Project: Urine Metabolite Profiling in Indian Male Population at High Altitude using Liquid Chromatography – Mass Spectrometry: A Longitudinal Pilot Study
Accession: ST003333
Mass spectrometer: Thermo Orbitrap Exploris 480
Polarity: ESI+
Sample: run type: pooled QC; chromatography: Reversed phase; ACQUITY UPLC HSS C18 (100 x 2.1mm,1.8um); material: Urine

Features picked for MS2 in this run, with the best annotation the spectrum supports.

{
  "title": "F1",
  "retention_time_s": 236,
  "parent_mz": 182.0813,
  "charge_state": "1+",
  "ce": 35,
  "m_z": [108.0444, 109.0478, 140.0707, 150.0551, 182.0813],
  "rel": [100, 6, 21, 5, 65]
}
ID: Main product ions: 140.0707 C7H10NO2+, 108.0444 C6H6NO+. Composition C9H12NO3+; not identified further. (p = 1.00)

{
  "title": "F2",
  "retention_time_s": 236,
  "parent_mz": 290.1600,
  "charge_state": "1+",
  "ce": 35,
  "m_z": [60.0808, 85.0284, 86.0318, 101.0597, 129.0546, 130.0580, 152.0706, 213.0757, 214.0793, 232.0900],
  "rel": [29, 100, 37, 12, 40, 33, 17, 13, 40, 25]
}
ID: Fragments: 152.0706 C8H10NO2+, 129.0546 C6H9O3+, 85.0284 C4H5O2+, 60.0808 C3H10N+. Fragments are those of a acylcarnitine. Mass fits CAR 6:1;O2, C13H23NO6, as [M+H]+. Only the carbons, unsaturation and extra oxygens of the chain are known.

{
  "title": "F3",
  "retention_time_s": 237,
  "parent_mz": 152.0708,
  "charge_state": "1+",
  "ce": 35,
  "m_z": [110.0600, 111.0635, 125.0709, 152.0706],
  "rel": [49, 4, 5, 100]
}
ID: Composition C8H10NO2+; not identified further. Possibly formed in the source. (p = 1.00)

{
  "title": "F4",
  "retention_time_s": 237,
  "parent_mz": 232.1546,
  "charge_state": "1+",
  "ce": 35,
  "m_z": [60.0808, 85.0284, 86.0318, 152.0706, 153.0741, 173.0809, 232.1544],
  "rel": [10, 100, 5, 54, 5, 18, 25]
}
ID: Fragments: 152.0706 C8H10NO2+, 85.0284 C4H5O2+. Lipid: CAR 4:0 (C11H21NO4, [M+H]+).

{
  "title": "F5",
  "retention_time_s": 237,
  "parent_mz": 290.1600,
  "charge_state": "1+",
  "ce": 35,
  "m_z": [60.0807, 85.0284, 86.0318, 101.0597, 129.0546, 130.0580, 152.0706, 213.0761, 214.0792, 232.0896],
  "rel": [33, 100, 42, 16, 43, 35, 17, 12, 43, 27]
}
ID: Fragments: 129.0546 C6H9O3+, 85.0284 C4H5O2+. Fragments are those of a acylcarnitine. Mass fits CAR 6:1;O2, C13H23NO6, as [M+H]+. Only the carbons, unsaturation and extra oxygens of the chain are known.

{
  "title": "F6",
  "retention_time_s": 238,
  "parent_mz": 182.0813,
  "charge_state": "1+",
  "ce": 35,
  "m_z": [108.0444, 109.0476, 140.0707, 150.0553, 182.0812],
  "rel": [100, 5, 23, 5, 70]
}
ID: Composition C9H12NO3+; not identified further. (p = 1.00)

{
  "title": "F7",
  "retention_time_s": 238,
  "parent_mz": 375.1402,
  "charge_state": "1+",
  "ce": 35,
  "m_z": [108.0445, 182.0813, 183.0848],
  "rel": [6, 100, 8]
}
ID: Fragment formulas: 182.0813 C9H12NO3+, 108.0445 C6H6NO+. Composition C15H23N2O9+; not identified further. Likely class: Organooxygen compounds. (p = 1.00)

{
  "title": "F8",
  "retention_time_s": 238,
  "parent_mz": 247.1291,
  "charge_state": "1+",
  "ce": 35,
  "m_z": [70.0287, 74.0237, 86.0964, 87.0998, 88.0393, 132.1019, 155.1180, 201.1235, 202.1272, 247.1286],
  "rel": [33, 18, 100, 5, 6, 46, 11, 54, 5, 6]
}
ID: Peaks explained: 201.1235 C9H17N2O3+, 155.1180 C8H15N2O+, 132.1019 C6H14NO2+, 86.0964 C5H12N+, 74.0237 C2H4NO2+, 70.0287 C3H4NO+. Ion C10H19N2O5+, likely [M+H]+ of C10H18N2O5; structure open. (p = 0.99).
Candidates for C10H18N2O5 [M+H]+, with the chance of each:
  beta-Aspartylleucine, CC(C)CC(NC(=O)CC(N)C(=O)O)C(=O)O (0.43)
  Asp-Ile, CCC(C)C(NC(=O)C(N)CC(=O)O)C(=O)O (0.03)
  none of these (0.54)

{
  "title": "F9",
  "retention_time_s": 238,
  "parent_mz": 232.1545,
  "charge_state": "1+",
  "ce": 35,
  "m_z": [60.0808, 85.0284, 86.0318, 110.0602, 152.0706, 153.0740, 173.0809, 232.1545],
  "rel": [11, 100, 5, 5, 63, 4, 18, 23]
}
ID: Fragments: 173.0809 C8H13O4+, 152.0706 C8H10NO2+, 85.0284 C4H5O2+, 60.0808 C3H10N+. CAR 4:0, C11H21NO4, [M+H]+; acylcarnitine by its class-specific fragments. The spectrum gives chain length, not branching or attachment site.

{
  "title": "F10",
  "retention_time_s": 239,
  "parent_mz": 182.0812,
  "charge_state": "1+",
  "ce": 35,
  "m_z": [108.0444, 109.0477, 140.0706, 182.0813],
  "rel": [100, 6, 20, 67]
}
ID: Main product ions: 140.0706 C7H10NO2+, 108.0444 C6H6NO+. Composition C9H12NO3+; not identified further. (p = 1.00)

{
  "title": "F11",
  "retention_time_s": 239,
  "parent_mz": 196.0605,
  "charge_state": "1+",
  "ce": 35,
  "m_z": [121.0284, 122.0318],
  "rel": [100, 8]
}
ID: Composition C9H10NO4+; not identified further. (p = 0.97)

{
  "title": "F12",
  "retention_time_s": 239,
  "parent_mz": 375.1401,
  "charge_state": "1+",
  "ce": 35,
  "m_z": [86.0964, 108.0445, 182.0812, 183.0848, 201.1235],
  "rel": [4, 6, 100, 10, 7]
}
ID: Composition C15H23N2O9+; not identified further. (p = 1.00)

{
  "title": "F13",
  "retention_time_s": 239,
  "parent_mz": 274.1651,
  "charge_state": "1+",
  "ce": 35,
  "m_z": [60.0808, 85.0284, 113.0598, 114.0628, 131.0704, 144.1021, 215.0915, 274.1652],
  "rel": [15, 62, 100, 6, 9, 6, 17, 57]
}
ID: Assigned ions: 215.0915 C10H15O5+, 113.0598 C6H9O2+, 85.0284 C4H5O2+, 60.0808 C3H10N+. Lipid: CAR 6:1;O (C13H23NO5, [M+H]+). The places of the oxygens and of any double bond are not determined.

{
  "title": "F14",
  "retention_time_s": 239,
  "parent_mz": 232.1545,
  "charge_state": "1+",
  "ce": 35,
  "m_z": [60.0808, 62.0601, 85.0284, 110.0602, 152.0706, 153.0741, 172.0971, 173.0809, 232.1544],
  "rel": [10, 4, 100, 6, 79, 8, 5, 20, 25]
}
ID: Peaks explained: 173.0809 C8H13O4+, 152.0706 C8H10NO2+, 85.0284 C4H5O2+. Level 3: CAR 4:0 | C11H21NO4 | [M+H]+. Branching and the place of the chain on the backbone are not determined.

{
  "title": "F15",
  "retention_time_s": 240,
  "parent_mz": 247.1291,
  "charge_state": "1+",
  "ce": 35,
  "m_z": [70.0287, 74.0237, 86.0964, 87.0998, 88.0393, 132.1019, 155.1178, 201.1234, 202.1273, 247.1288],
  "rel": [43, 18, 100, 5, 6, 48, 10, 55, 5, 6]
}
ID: Fragment formulas: 201.1234 C9H17N2O3+, 132.1019 C6H14NO2+, 86.0964 C5H12N+. Ion C10H19N2O5+, likely [M+H]+ of C10H18N2O5; structure open. (p = 0.99).
Candidates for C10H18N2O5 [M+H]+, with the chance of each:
  beta-Aspartylleucine, CC(C)CC(NC(=O)CC(N)C(=O)O)C(=O)O (0.43)
  Asp-Ile, CCC(C)C(NC(=O)C(N)CC(=O)O)C(=O)O (0.03)
  none of these (0.54)

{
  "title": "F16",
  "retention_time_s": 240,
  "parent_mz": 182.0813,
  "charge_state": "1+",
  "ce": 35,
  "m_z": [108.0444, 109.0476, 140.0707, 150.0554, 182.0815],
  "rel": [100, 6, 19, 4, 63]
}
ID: Composition C9H12NO3+; not identified further. (p = 1.00)

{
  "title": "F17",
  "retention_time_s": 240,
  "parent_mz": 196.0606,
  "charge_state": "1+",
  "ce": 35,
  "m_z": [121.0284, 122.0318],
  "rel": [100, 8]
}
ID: Composition C9H10NO4+; not identified further. (p = 1.00)

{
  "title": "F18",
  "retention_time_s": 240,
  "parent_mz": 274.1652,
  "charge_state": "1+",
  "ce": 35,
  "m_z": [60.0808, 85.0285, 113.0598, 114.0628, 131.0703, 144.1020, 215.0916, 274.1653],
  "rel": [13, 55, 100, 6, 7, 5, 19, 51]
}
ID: Peaks explained: 113.0598 C6H9O2+, 85.0285 C4H5O2+. CAR 6:1;O, C13H23NO5, [M+H]+; acylcarnitine by its class-specific fragments. The places of the oxygens and of any double bond are not determined.

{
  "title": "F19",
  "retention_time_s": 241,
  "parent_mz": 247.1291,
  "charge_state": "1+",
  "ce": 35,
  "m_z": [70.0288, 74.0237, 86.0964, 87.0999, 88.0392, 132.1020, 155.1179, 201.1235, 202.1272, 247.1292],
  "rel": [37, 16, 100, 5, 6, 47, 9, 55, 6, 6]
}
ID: Assigned ions: 201.1235 C9H17N2O3+, 86.0964 C5H12N+. Ion C10H19N2O5+, likely [M+H]+ of C10H18N2O5; structure open. (p = 0.99).
Candidates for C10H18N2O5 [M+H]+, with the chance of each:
  beta-Aspartylleucine, CC(C)CC(NC(=O)CC(N)C(=O)O)C(=O)O (0.43)
  Asp-Ile, CCC(C)C(NC(=O)C(N)CC(=O)O)C(=O)O (0.03)
  none of these (0.54)

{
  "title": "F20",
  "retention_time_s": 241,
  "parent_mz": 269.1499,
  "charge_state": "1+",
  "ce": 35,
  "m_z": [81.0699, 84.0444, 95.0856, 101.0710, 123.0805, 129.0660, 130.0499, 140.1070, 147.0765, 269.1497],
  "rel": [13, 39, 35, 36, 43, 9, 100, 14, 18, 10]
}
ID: Main product ions: 147.0765 C5H11N2O3+, 130.0499 C5H8NO3+, 123.0805 C8H11O+, 101.0710 C4H9N2O+, 95.0856 C7H11+, 84.0444 C4H6NO+. Ion C13H21N2O4+, likely [M+H]+ of C13H20N2O4; structure open. Likely class: Carboxylic acids and derivatives. (p = 0.75)
